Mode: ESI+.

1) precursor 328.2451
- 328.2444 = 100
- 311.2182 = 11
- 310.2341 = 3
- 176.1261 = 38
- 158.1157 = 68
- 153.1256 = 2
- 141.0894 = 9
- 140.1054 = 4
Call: The ion is C18H34NO4+. Confidence 1.00. Elutes at 6.7 min.
Fragment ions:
- m/z 328.2444 C18H34NO4+ precursor
- m/z 311.2182 C18H31O4+ (NH3 lost)
- m/z 310.2341 C18H32NO3+ (H2O lost)
- m/z 176.1261 C8H18NO3+ (C10H16O lost)
- m/z 158.1157 C8H16NO2+ (C10H18O2 lost)
- m/z 141.0894 C8H13O2+ (C10H21NO2 lost)
- m/z 140.1054 C8H14NO+ (C10H20O3 lost)

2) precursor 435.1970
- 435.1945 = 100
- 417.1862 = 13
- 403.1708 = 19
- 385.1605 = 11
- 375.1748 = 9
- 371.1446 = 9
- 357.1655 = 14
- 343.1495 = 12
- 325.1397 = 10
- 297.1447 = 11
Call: The ion is C23H31O8+. Confidence 0.99. Elutes at 7.4 min.
Fragment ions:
- m/z 435.1945 C23H31O8+ precursor
- m/z 417.1862 C23H29O7+ (H2O lost)
- m/z 403.1708 C22H27O7+ (CH4O lost)
- m/z 385.1605 C22H25O6+ (CH6O2 lost)
- m/z 375.1748 C21H27O6+ (C2H4O2 lost)
- m/z 371.1446 C21H23O6+ (C2H8O2 lost)
- m/z 357.1655 C21H25O5+ (C2H6O3 lost)
- m/z 343.1495 C20H23O5+ (C3H8O3 lost)
- m/z 325.1397 C20H21O4+ (C3H10O4 lost)
- m/z 297.1447 C19H21O3+ (C4H10O5 lost)

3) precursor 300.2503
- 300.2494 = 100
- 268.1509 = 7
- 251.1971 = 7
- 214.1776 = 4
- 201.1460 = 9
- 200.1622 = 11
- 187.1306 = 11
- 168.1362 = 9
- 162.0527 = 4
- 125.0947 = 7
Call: Ion formula probably C17H34NO3+. Confidence 0.84. Elutes at 6.5 min.
Fragment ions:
- m/z 300.2494 C17H34NO3+ precursor
- m/z 251.1971 C16H27O2+ (CH7NO lost)
- m/z 214.1776 C12H24NO2+ (C5H10O lost)
- m/z 201.1460 C11H21O3+ (C6H13N lost)
- m/z 200.1622 C11H22NO2+ (C6H12O lost)
- m/z 187.1306 C10H19O3+ (C7H15N lost)
- m/z 168.1362 C10H18NO+ (C7H16O2 lost)
- m/z 125.0947 C8H13O+ (C9H21NO2 lost)

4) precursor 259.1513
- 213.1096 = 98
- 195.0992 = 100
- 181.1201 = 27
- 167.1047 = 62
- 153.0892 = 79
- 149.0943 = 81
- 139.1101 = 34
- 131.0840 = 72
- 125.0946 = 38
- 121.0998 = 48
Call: Likely formula C13H22O5 ([M+H]+, ion C13H23O5+). Confidence 0.96. Elutes at 6.8 min.
Fragment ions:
- m/z 213.1096 C11H17O4+ (C2H6O lost)
- m/z 195.0992 C11H15O3+ (C2H8O2 lost)
- m/z 181.1201 C11H17O2+ (C2H6O3 lost)
- m/z 167.1047 C10H15O2+ (C3H8O3 lost)
- m/z 153.0892 C9H13O2+ (C4H10O3 lost)
- m/z 149.0943 C10H13O+ (C3H10O4 lost)
- m/z 139.1101 C9H15O+ (C4H8O4 lost)
- m/z 131.0840 C10H11+ (C3H12O5 lost)
- m/z 125.0946 C8H13O+ (C5H10O4 lost)
- m/z 121.0998 C9H13+ (C4H10O5 lost)

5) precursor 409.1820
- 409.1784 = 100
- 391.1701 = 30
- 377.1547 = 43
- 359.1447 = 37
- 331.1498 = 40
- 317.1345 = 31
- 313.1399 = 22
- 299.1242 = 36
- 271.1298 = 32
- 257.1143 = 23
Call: Unassigned. Elutes at 6.8 min.

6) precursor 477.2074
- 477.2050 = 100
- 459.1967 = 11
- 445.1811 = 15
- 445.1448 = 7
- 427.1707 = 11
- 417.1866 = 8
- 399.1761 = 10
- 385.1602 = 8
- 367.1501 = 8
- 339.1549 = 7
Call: Likely formula C25H32O9 ([M+H]+, ion C25H33O9+). Confidence 0.83. Elutes at 7.0 min.
Fragment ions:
- m/z 477.2050 C25H33O9+ precursor
- m/z 459.1967 C25H31O8+ (H2O lost)
- m/z 445.1811 C24H29O8+ (CH4O lost)
- m/z 427.1707 C24H27O7+ (CH6O2 lost)
- m/z 417.1866 C23H29O7+ (C2H4O2 lost)
- m/z 399.1761 C23H27O6+ (C2H6O3 lost)
- m/z 385.1602 C22H25O6+ (C3H8O3 lost)
- m/z 367.1501 C22H23O5+ (C3H10O4 lost)
- m/z 339.1549 C21H23O4+ (C4H10O5 lost)

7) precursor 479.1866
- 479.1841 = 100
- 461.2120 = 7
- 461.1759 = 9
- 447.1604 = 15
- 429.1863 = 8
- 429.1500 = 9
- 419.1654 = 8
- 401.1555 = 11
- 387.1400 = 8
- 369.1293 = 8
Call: The ion is C24H31O10+. Confidence 0.91. Elutes at 6.4 min.
Fragment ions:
- m/z 479.1841 C24H31O10+ precursor
- m/z 461.1759 C24H29O9+ (H2O lost)
- m/z 447.1604 C23H27O9+ (CH4O lost)
- m/z 429.1500 C23H25O8+ (CH6O2 lost)
- m/z 419.1654 C22H27O8+ (C2H4O2 lost)
- m/z 401.1555 C22H25O7+ (C2H6O3 lost)
- m/z 387.1400 C21H23O7+ (C3H8O3 lost)
- m/z 369.1293 C21H21O6+ (C3H10O4 lost)

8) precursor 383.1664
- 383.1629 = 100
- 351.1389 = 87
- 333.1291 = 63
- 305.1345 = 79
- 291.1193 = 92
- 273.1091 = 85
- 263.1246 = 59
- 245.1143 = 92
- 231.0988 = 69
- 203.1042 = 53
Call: Unassigned. Elutes at 7.0 min.

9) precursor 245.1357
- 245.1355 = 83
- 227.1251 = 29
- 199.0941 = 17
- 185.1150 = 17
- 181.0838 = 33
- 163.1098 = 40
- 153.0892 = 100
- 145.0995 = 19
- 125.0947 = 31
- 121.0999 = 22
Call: The ion is C12H21O5+. Another ion of the same compound would help confirm this. Confidence 0.98. Elutes at 6.2 min.
Fragment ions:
- m/z 245.1355 C12H21O5+ precursor
- m/z 227.1251 C12H19O4+ (H2O lost)
- m/z 199.0941 C10H15O4+ (C2H6O lost)
- m/z 185.1150 C10H17O3+ (C2H4O2 lost)
- m/z 181.0838 C10H13O3+ (C2H8O2 lost)
- m/z 163.1098 C11H15O+ (CH6O4 lost)
- m/z 153.0892 C9H13O2+ (C3H8O3 lost)
- m/z 145.0995 C11H13+ (CH8O5 lost)
- m/z 125.0947 C8H13O+ (C4H8O4 lost)
- m/z 121.0999 C9H13+ (C3H8O5 lost)

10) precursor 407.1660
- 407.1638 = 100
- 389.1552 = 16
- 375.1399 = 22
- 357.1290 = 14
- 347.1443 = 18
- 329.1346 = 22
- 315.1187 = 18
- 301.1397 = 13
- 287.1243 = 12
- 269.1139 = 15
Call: The ion is C21H27O8+. Confidence 0.92. Elutes at 6.2 min.
Fragment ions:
- m/z 407.1638 C21H27O8+ precursor
- m/z 389.1552 C21H25O7+ (H2O lost)
- m/z 375.1399 C20H23O7+ (CH4O lost)
- m/z 357.1290 C20H21O6+ (CH6O2 lost)
- m/z 347.1443 C19H23O6+ (C2H4O2 lost)
- m/z 329.1346 C19H21O5+ (C2H6O3 lost)
- m/z 315.1187 C18H19O5+ (C3H8O3 lost)
- m/z 301.1397 C18H21O4+ (C3H6O4 lost)
- m/z 287.1243 C17H19O4+ (C4H8O4 lost)
- m/z 269.1139 C17H17O3+ (C4H10O5 lost)

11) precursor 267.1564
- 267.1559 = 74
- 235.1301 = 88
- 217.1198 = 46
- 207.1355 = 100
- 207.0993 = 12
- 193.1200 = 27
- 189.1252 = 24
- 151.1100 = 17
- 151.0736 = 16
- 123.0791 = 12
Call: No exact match. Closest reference: Methyl jasmonate, CCC=CCC1C(=O)CCC1CC(=O)OC ([M+H]+ 225.1485), shifted by +42.0106 (+C2H2O). So [M+H]+ of C15H22O4. The formula is firmer than the structure. Elutes at 6.7 min.
Fragment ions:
- m/z 267.1559 C15H23O4+ precursor
- m/z 235.1301 C14H19O3+ (CH4O lost)
- m/z 217.1198 C14H17O2+ (CH6O2 lost)
- m/z 207.1355 C13H19O2+ (C2H4O2 lost)
- m/z 207.0993 C12H15O3+ (C3H8O lost)
- m/z 193.1200 C12H17O2+ (C3H6O2 lost)
- m/z 189.1252 C13H17O+ (C2H6O3 lost)
- m/z 151.1100 C10H15O+ (C5H8O3 lost)
- m/z 151.0736 C9H11O2+ (C6H12O2 lost)
- m/z 123.0791 C8H11O+ (C7H12O3 lost)

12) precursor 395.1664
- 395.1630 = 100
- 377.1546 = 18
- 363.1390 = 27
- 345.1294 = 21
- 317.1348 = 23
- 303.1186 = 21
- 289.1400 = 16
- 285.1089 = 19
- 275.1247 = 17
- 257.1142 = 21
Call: No annotation. Elutes at 6.5 min.

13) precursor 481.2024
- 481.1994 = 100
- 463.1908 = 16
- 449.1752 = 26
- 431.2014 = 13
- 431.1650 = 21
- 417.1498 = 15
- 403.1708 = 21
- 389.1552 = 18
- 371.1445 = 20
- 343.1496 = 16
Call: The ion is C24H33O10+. Another ion of the same compound would help confirm this. Confidence 0.97. Elutes at 7.0 min.
Fragment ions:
- m/z 481.1994 C24H33O10+ precursor
- m/z 463.1908 C24H31O9+ (H2O lost)
- m/z 449.1752 C23H29O9+ (CH4O lost)
- m/z 431.1650 C23H27O8+ (CH6O2 lost)
- m/z 417.1498 C22H25O8+ (C2H8O2 lost)
- m/z 403.1708 C22H27O7+ (C2H6O3 lost)
- m/z 389.1552 C21H25O7+ (C3H8O3 lost)
- m/z 371.1445 C21H23O6+ (C3H10O4 lost)
- m/z 343.1496 C20H23O5+ (C4H10O5 lost)

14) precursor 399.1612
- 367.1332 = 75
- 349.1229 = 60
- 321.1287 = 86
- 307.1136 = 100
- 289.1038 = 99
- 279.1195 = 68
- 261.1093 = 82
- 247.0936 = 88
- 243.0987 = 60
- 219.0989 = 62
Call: Likely formula C19H26O9 ([M+H]+, ion C19H27O9+). Confidence 0.96. Elutes at 6.4 min.
Fragment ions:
- m/z 367.1332 C18H23O8+ (CH4O lost)
- m/z 349.1229 C18H21O7+ (CH6O2 lost)
- m/z 321.1287 C17H21O6+ (C2H6O3 lost)
- m/z 307.1136 C16H19O6+ (C3H8O3 lost)
- m/z 289.1038 C16H17O5+ (C3H10O4 lost)
- m/z 279.1195 C15H19O5+ (C4H8O4 lost)
- m/z 261.1093 C15H17O4+ (C4H10O5 lost)
- m/z 247.0936 C14H15O4+ (C5H12O5 lost)
- m/z 219.0989 C13H15O3+ (C6H12O6 lost)

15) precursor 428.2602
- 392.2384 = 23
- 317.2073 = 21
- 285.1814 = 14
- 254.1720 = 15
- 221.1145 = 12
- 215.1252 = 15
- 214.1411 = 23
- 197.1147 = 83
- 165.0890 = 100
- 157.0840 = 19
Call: Likely formula C22H37NO7 ([M+H]+, ion C22H38NO7+). Confidence 0.83. Elutes at 7.4 min.
Fragment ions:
- m/z 392.2384 C22H34NO5+ (2 H2O lost)
- m/z 317.2073 C20H29O3+ (C2H9NO4 lost)
- m/z 285.1814 C19H25O2+ (C3H13NO5 lost)
- m/z 254.1720 C14H24NO3+ (C8H14O4 lost)
- m/z 221.1145 C13H17O3+
- m/z 215.1252 C11H19O4+
- m/z 214.1411 C11H20NO3+
- m/z 197.1147 C11H17O3+
- m/z 165.0890 C10H13O2+
- m/z 157.0840 C8H13O3+

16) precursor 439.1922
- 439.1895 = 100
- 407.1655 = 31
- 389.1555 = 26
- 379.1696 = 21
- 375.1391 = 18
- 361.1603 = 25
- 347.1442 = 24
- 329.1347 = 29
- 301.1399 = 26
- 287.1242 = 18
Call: Likely formula C22H30O9 ([M+H]+, ion C22H31O9+). Confidence 0.85. Elutes at 7.4 min.
Fragment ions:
- m/z 439.1895 C22H31O9+ precursor
- m/z 407.1655 C21H27O8+ (CH4O lost)
- m/z 389.1555 C21H25O7+ (CH6O2 lost)
- m/z 379.1696 C20H27O7+ (C2H4O2 lost)
- m/z 375.1391 C20H23O7+ (C2H8O2 lost)
- m/z 361.1603 C20H25O6+ (C2H6O3 lost)
- m/z 347.1442 C19H23O6+ (C3H8O3 lost)
- m/z 329.1347 C19H21O5+ (C3H10O4 lost)
- m/z 301.1399 C18H21O4+ (C4H10O5 lost)
- m/z 287.1242 C17H19O4+ (C5H12O5 lost)

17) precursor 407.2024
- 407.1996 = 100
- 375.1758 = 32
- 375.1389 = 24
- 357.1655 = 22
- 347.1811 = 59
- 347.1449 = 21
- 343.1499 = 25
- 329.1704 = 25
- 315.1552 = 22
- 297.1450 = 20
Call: The ion is C22H31O7+. Confidence 1.00. Elutes at 7.4 min.
Fragment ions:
- m/z 407.1996 C22H31O7+ precursor
- m/z 375.1758 C21H27O6+ (CH4O lost)
- m/z 357.1655 C21H25O5+ (CH6O2 lost)
- m/z 347.1811 C20H27O5+ (C2H4O2 lost)
- m/z 347.1449 C19H23O6+ (C3H8O lost)
- m/z 343.1499 C20H23O5+ (C2H8O2 lost)
- m/z 329.1704 C20H25O4+ (C2H6O3 lost)
- m/z 315.1552 C19H23O4+ (C3H8O3 lost)
- m/z 297.1450 C19H21O3+ (C3H10O4 lost)

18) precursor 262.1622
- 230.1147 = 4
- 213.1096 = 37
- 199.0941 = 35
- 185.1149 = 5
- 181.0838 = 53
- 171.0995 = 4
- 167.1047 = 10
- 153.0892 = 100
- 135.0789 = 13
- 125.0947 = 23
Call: The ion is C12H24NO5+. Confidence 1.00. Elutes at 6.2 min.
Fragment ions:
- m/z 213.1096 C11H17O4+ (CH7NO lost)
- m/z 199.0941 C10H15O4+ (C2H9NO lost)
- m/z 185.1149 C10H17O3+ (C2H7NO2 lost)
- m/z 181.0838 C10H13O3+ (C2H11NO2 lost)
- m/z 171.0995 C9H15O3+ (C3H9NO2 lost)
- m/z 167.1047 C10H15O2+ (C2H9NO3 lost)
- m/z 153.0892 C9H13O2+ (C3H11NO3 lost)
- m/z 135.0789 C9H11O+ (C3H13NO4 lost)
- m/z 125.0947 C8H13O+ (C4H11NO4 lost)

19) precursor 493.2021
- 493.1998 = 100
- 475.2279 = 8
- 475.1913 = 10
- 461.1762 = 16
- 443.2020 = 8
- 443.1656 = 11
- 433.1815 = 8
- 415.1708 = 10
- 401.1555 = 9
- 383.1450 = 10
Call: Ion formula probably C25H33O10+. Confidence 0.78. Elutes at 6.8 min.
Fragment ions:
- m/z 493.1998 C25H33O10+ precursor
- m/z 475.1913 C25H31O9+ (H2O lost)
- m/z 461.1762 C24H29O9+ (CH4O lost)
- m/z 443.1656 C24H27O8+ (CH6O2 lost)
- m/z 433.1815 C23H29O8+ (C2H4O2 lost)
- m/z 415.1708 C23H27O7+ (C2H6O3 lost)
- m/z 401.1555 C22H25O7+ (C3H8O3 lost)
- m/z 383.1450 C22H23O6+ (C3H10O4 lost)

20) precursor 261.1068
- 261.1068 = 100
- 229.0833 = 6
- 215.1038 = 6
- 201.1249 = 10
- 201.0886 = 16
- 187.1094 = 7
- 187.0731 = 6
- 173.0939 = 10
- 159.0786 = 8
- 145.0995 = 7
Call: The ion is C13H18NaO4+. Another ion of the same compound would help confirm this. Confidence 0.97. Elutes at 6.4 min.
Fragment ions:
- m/z 261.1068 C13H18NaO4+ precursor
- m/z 201.0886 C13H13O2+ (H5NaO2 lost)
- m/z 187.1094 C13H15O+ (H3NaO3 lost)
- m/z 187.0731 C12H11O2+ (CH7NaO2 lost)
- m/z 173.0939 C12H13O+ (CH5NaO3 lost)
- m/z 159.0786 C11H11O+ (C2H7NaO3 lost)
- m/z 145.0995 C11H13+ (C2H5NaO4 lost)

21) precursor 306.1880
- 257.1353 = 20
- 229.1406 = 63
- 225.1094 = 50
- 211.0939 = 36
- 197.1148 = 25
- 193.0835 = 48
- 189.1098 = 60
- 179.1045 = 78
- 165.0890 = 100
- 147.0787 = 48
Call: Likely formula C14H24O6 ([M+NH4]+, ion C14H28NO6+). Confidence 0.99. Elutes at 7.0 min.
Candidates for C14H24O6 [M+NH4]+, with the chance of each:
- trimethyl octane-1,1,8-tricarboxylate, COC(=O)CCCCCCCC(C(=O)OC)C(=O)OC (0.05)
- COC(=O)CCCCCCC(=O)CC(OC)C(=O)OC (in silico) (0.05)
- trimethyl octane-1,2,8-tricarboxylate, COC(=O)CCCCCCC(CC(=O)OC)C(=O)OC (0.03)
- none of these (0.87)
Fragment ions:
- m/z 257.1353 C13H21O5+ (CH7NO lost)
- m/z 229.1406 C12H21O4+ (C2H7NO2 lost)
- m/z 225.1094 C12H17O4+ (C2H11NO2 lost)
- m/z 211.0939 C11H15O4+ (C3H13NO2 lost)
- m/z 197.1148 C11H17O3+ (C3H11NO3 lost)
- m/z 193.0835 C11H13O3+ (C3H15NO3 lost)
- m/z 189.1098 C9H17O4+ (C5H11NO2 lost)
- m/z 179.1045 C11H15O2+ (C3H13NO4 lost)
- m/z 165.0890 C10H13O2+ (C4H15NO4 lost)
- m/z 147.0787 C10H11O+ (C4H17NO5 lost)

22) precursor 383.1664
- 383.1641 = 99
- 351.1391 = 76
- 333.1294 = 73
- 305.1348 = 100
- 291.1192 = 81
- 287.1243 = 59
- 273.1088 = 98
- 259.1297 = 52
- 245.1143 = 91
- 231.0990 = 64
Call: Likely formula C19H26O8 ([M+H]+, ion C19H27O8+). Confidence 0.96. Elutes at 6.3 min.
Fragment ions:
- m/z 383.1641 C19H27O8+ precursor
- m/z 351.1391 C18H23O7+ (CH4O lost)
- m/z 333.1294 C18H21O6+ (CH6O2 lost)
- m/z 305.1348 C17H21O5+ (C2H6O3 lost)
- m/z 291.1192 C16H19O5+ (C3H8O3 lost)
- m/z 287.1243 C17H19O4+ (C2H8O4 lost)
- m/z 273.1088 C16H17O4+ (C3H10O4 lost)
- m/z 259.1297 C16H19O3+ (C3H8O5 lost)
- m/z 245.1143 C15H17O3+ (C4H10O5 lost)
- m/z 231.0990 C14H15O3+ (C5H12O5 lost)

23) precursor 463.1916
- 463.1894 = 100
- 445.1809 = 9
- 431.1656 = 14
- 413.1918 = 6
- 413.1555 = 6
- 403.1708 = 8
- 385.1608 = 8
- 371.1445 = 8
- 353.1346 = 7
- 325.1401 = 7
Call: Likely formula C24H30O9 ([M+H]+, ion C24H31O9+). Confidence 0.80. Elutes at 6.9 min.
Fragment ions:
- m/z 463.1894 C24H31O9+ precursor
- m/z 445.1809 C24H29O8+ (H2O lost)
- m/z 431.1656 C23H27O8+ (CH4O lost)
- m/z 413.1555 C23H25O7+ (CH6O2 lost)
- m/z 403.1708 C22H27O7+ (C2H4O2 lost)
- m/z 385.1608 C22H25O6+ (C2H6O3 lost)
- m/z 371.1445 C21H23O6+ (C3H8O3 lost)
- m/z 353.1346 C21H21O5+ (C3H10O4 lost)
- m/z 325.1401 C20H21O4+ (C4H10O5 lost)

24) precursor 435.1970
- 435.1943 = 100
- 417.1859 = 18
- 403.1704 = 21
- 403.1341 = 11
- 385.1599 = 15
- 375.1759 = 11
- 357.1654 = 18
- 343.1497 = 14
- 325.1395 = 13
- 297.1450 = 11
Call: The ion is C23H31O8+. Confidence 0.99. Elutes at 7.1 min.
Fragment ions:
- m/z 435.1943 C23H31O8+ precursor
- m/z 417.1859 C23H29O7+ (H2O lost)
- m/z 403.1704 C22H27O7+ (CH4O lost)
- m/z 385.1599 C22H25O6+ (CH6O2 lost)
- m/z 375.1759 C21H27O6+ (C2H4O2 lost)
- m/z 357.1654 C21H25O5+ (C2H6O3 lost)
- m/z 343.1497 C20H23O5+ (C3H8O3 lost)
- m/z 325.1395 C20H21O4+ (C3H10O4 lost)
- m/z 297.1450 C19H21O3+ (C4H10O5 lost)

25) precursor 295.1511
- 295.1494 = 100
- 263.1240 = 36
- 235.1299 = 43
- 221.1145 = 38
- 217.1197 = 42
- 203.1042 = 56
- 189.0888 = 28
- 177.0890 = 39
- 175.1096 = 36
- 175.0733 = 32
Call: The ion is C16H23O5+. Confidence 0.99. Elutes at 6.3 min.
Fragment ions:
- m/z 295.1494 C16H23O5+ precursor
- m/z 263.1240 C15H19O4+ (CH4O lost)
- m/z 235.1299 C14H19O3+ (C2H4O2 lost)
- m/z 221.1145 C13H17O3+ (C3H6O2 lost)
- m/z 217.1197 C14H17O2+ (C2H6O3 lost)
- m/z 203.1042 C13H15O2+ (C3H8O3 lost)
- m/z 189.0888 C12H13O2+ (C4H10O3 lost)
- m/z 177.0890 C11H13O2+ (C5H10O3 lost)
- m/z 175.1096 C12H15O+ (C4H8O4 lost)
- m/z 175.0733 C11H11O2+ (C5H12O3 lost)

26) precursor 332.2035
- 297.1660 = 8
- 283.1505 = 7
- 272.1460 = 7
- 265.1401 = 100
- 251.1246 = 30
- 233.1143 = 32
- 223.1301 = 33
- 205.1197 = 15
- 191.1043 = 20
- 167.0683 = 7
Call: Likely formula C16H26O6 ([M+NH4]+, ion C16H30NO6+). Confidence 0.98. Elutes at 7.3 min.
Fragment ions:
- m/z 297.1660 C16H25O5+ (H2O + NH3 lost)
- m/z 283.1505 C15H23O5+ (CH7NO lost)
- m/z 272.1460 C13H22NO5+ (C3H8O lost)
- m/z 265.1401 C15H21O4+ (CH9NO2 lost)
- m/z 251.1246 C14H19O4+ (C2H11NO2 lost)
- m/z 233.1143 C14H17O3+ (C2H13NO3 lost)
- m/z 223.1301 C13H19O3+ (C3H11NO3 lost)
- m/z 205.1197 C13H17O2+ (C3H13NO4 lost)
- m/z 167.0683 C9H11O3+ (C7H19NO3 lost)

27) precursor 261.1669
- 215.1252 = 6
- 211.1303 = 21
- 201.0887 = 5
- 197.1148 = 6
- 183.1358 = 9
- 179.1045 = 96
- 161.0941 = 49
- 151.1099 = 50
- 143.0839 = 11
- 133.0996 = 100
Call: Likely formula C13H24O5 ([M+H]+, ion C13H25O5+). Confidence 0.98. Elutes at 7.0 min.
Fragment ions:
- m/z 215.1252 C11H19O4+ (C2H6O lost)
- m/z 211.1303 C12H19O3+ (CH6O2 lost)
- m/z 197.1148 C11H17O3+ (C2H8O2 lost)
- m/z 183.1358 C11H19O2+ (C2H6O3 lost)
- m/z 179.1045 C11H15O2+ (C2H10O3 lost)
- m/z 161.0941 C11H13O+ (C2H12O4 lost)
- m/z 151.1099 C10H15O+ (C3H10O4 lost)
- m/z 143.0839 C11H11+ (C2H14O5 lost)
- m/z 133.0996 C10H13+ (C3H12O5 lost)

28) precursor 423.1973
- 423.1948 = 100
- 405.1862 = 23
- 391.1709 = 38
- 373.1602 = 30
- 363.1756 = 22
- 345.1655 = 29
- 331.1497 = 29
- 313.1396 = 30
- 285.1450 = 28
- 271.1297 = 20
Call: Likely formula C22H30O8 ([M+H]+, ion C22H31O8+). Confidence 0.92. Elutes at 7.4 min.
Fragment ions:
- m/z 423.1948 C22H31O8+ precursor
- m/z 405.1862 C22H29O7+ (H2O lost)
- m/z 391.1709 C21H27O7+ (CH4O lost)
- m/z 373.1602 C21H25O6+ (CH6O2 lost)
- m/z 363.1756 C20H27O6+ (C2H4O2 lost)
- m/z 345.1655 C20H25O5+ (C2H6O3 lost)
- m/z 331.1497 C19H23O5+ (C3H8O3 lost)
- m/z 313.1396 C19H21O4+ (C3H10O4 lost)
- m/z 285.1450 C18H21O3+ (C4H10O5 lost)
- m/z 271.1297 C17H19O3+ (C5H12O5 lost)

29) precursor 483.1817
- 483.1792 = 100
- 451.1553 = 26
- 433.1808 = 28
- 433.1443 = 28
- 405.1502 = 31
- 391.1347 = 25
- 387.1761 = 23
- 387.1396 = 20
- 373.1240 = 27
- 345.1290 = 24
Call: Likely formula C23H30O11 ([M+H]+, ion C23H31O11+). Confidence 0.84. Elutes at 6.3 min.
Fragment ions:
- m/z 483.1792 C23H31O11+ precursor
- m/z 451.1553 C22H27O10+ (CH4O lost)
- m/z 433.1443 C22H25O9+ (CH6O2 lost)
- m/z 405.1502 C21H25O8+ (C2H6O3 lost)
- m/z 391.1347 C20H23O8+ (C3H8O3 lost)
- m/z 387.1761 C22H27O6+ (CH4O5 lost)
- m/z 387.1396 C21H23O7+ (C2H8O4 lost)
- m/z 373.1240 C20H21O7+ (C3H10O4 lost)
- m/z 345.1290 C19H21O6+ (C4H10O5 lost)

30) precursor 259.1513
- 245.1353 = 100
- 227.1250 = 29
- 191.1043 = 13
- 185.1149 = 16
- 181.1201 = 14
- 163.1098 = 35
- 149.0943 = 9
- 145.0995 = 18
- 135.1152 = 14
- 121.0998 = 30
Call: Likely formula C13H22O5 ([M+H]+, ion C13H23O5+). Confidence 0.93. Elutes at 6.2 min.
Fragment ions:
- m/z 245.1353 C12H21O5+ (CH2 lost)
- m/z 227.1250 C12H19O4+ (CH4O lost)
- m/z 191.1043 C12H15O2+ (CH8O3 lost)
- m/z 185.1149 C10H17O3+ (C3H6O2 lost)
- m/z 181.1201 C11H17O2+ (C2H6O3 lost)
- m/z 163.1098 C11H15O+ (C2H8O4 lost)
- m/z 149.0943 C10H13O+ (C3H10O4 lost)
- m/z 145.0995 C11H13+ (C2H10O5 lost)
- m/z 135.1152 C10H15+ (C3H8O5 lost)
- m/z 121.0998 C9H13+ (C4H10O5 lost)

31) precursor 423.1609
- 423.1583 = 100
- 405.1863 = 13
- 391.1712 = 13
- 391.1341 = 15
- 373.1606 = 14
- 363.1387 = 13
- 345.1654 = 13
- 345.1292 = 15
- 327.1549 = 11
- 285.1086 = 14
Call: Ion formula probably C21H27O9+. Confidence 0.88. Elutes at 6.3 min.
Fragment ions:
- m/z 423.1583 C21H27O9+ precursor
- m/z 391.1341 C20H23O8+ (CH4O lost)
- m/z 363.1387 C19H23O7+ (C2H4O2 lost)
- m/z 345.1654 C20H25O5+ (CH2O4 lost)
- m/z 345.1292 C19H21O6+ (C2H6O3 lost)
- m/z 327.1549 C20H23O4+ (CH4O5 lost)
- m/z 285.1086 C17H17O4+ (C4H10O5 lost)

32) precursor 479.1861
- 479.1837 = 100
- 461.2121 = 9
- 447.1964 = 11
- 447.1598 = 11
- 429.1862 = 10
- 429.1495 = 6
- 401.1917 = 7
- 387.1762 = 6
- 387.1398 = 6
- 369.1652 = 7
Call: Likely formula C24H30O10 ([M+H]+, ion C24H31O10+). Confidence 0.78. Elutes at 7.4 min.
Fragment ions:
- m/z 479.1837 C24H31O10+ precursor
- m/z 447.1598 C23H27O9+ (CH4O lost)
- m/z 429.1495 C23H25O8+ (CH6O2 lost)
- m/z 401.1917 C23H29O6+ (CH2O4 lost)
- m/z 387.1762 C22H27O6+ (C2H4O4 lost)
- m/z 387.1398 C21H23O7+ (C3H8O3 lost)
- m/z 369.1652 C22H25O5+ (C2H6O5 lost)

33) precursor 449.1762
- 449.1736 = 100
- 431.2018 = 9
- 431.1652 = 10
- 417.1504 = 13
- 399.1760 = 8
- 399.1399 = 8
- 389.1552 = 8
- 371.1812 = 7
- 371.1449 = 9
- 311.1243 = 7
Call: The ion is C23H29O9+. Confidence 0.99. Elutes at 6.4 min.
Fragment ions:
- m/z 449.1736 C23H29O9+ precursor
- m/z 431.1652 C23H27O8+ (H2O lost)
- m/z 417.1504 C22H25O8+ (CH4O lost)
- m/z 399.1399 C22H23O7+ (CH6O2 lost)
- m/z 389.1552 C21H25O7+ (C2H4O2 lost)
- m/z 371.1812 C22H27O5+ (CH2O4 lost)
- m/z 371.1449 C21H23O6+ (C2H6O3 lost)
- m/z 311.1243 C19H19O4+ (C4H10O5 lost)

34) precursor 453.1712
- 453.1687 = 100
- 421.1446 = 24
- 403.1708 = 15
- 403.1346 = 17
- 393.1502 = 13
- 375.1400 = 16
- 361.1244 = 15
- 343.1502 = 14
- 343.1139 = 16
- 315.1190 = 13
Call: The ion is C22H29O10+. Confidence 0.97. Elutes at 6.4 min.
Fragment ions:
- m/z 453.1687 C22H29O10+ precursor
- m/z 421.1446 C21H25O9+ (CH4O lost)
- m/z 403.1346 C21H23O8+ (CH6O2 lost)
- m/z 393.1502 C20H25O8+ (C2H4O2 lost)
- m/z 375.1400 C20H23O7+ (C2H6O3 lost)
- m/z 361.1244 C19H21O7+ (C3H8O3 lost)
- m/z 343.1502 C20H23O5+ (C2H6O5 lost)
- m/z 343.1139 C19H19O6+ (C3H10O4 lost)
- m/z 315.1190 C18H19O5+ (C4H10O5 lost)

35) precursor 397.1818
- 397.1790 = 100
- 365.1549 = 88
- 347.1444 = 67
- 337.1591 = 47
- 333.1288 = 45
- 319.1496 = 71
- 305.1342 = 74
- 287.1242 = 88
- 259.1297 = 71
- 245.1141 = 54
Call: Likely formula C20H28O8 ([M+H]+, ion C20H29O8+). Confidence 0.96. Elutes at 7.5 min.
Fragment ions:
- m/z 397.1790 C20H29O8+ precursor
- m/z 365.1549 C19H25O7+ (CH4O lost)
- m/z 347.1444 C19H23O6+ (CH6O2 lost)
- m/z 333.1288 C18H21O6+ (C2H8O2 lost)
- m/z 319.1496 C18H23O5+ (C2H6O3 lost)
- m/z 305.1342 C17H21O5+ (C3H8O3 lost)
- m/z 287.1242 C17H19O4+ (C3H10O4 lost)
- m/z 259.1297 C16H19O3+ (C4H10O5 lost)
- m/z 245.1141 C15H17O3+ (C5H12O5 lost)

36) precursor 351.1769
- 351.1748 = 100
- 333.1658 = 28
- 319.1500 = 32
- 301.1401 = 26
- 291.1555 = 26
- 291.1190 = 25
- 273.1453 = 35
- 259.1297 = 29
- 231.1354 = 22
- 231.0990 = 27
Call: The ion is C19H27O6+. Confidence 1.00. Elutes at 7.3 min.
Fragment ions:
- m/z 351.1748 C19H27O6+ precursor
- m/z 333.1658 C19H25O5+ (H2O lost)
- m/z 319.1500 C18H23O5+ (CH4O lost)
- m/z 301.1401 C18H21O4+ (CH6O2 lost)
- m/z 291.1555 C17H23O4+ (C2H4O2 lost)
- m/z 291.1190 C16H19O5+ (C3H8O lost)
- m/z 273.1453 C17H21O3+ (C2H6O3 lost)
- m/z 259.1297 C16H19O3+ (C3H8O3 lost)
- m/z 231.1354 C15H19O2+ (C4H8O4 lost)
- m/z 231.0990 C14H15O3+ (C5H12O3 lost)

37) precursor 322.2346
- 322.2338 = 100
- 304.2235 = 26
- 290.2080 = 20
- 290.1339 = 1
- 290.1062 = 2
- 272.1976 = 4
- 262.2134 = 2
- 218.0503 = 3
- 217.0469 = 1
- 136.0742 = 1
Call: Likely formula C19H31NO3 ([M+H]+, ion C19H32NO3+). Confidence 0.95. Elutes at 6.6 min.
Candidates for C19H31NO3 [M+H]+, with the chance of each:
- Penicolinate D, COC(=O)c1ccc(CCCCCCCCCCC(C)O)cn1 (0.10)
- CCCCCCCCC1CCC(O)c2[nH]c(C)c(OC)c(=O)c21 (0.03)
- none of these (0.87)
Fragment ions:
- m/z 322.2338 C19H32NO3+ precursor
- m/z 304.2235 C19H30NO2+ (H2O lost)
- m/z 290.2080 C18H28NO2+ (CH4O lost)
- m/z 272.1976 C18H26NO+ (CH6O2 lost)
- m/z 262.2134 C17H28NO+ (C2H4O2 lost)

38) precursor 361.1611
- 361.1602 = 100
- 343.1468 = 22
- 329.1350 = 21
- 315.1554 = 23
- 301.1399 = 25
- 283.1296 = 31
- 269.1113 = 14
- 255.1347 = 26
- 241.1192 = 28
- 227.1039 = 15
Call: The ion is C20H25O6+. Possibly formed in the source. Confidence 1.00. Elutes at 6.3 min.
Fragment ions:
- m/z 361.1602 C20H25O6+ precursor
- m/z 329.1350 C19H21O5+ (CH4O lost)
- m/z 315.1554 C19H23O4+ (CH2O2 lost)
- m/z 301.1399 C18H21O4+ (C2H4O2 lost)
- m/z 283.1296 C18H19O3+ (C2H6O3 lost)
- m/z 255.1347 C17H19O2+ (C3H6O4 lost)
- m/z 241.1192 C16H17O2+ (C4H8O4 lost)
- m/z 227.1039 C15H15O2+ (C5H10O4 lost)

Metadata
Listed for the study as a whole: Synechococcus, environmental samples
Instrument: Orbitrap Fusion
Preparation in this study: Solid-phase extraction (PPL) of marine DOM; LC-MS/MS in positive mode on an Orbitrap Fusion.
Material: algal extract diluted in marine DOM
Method: positive mode MS2, Orbitrap Fusion
Data set: DOM Interlab-LCMS 2021 - lab20
MassIVE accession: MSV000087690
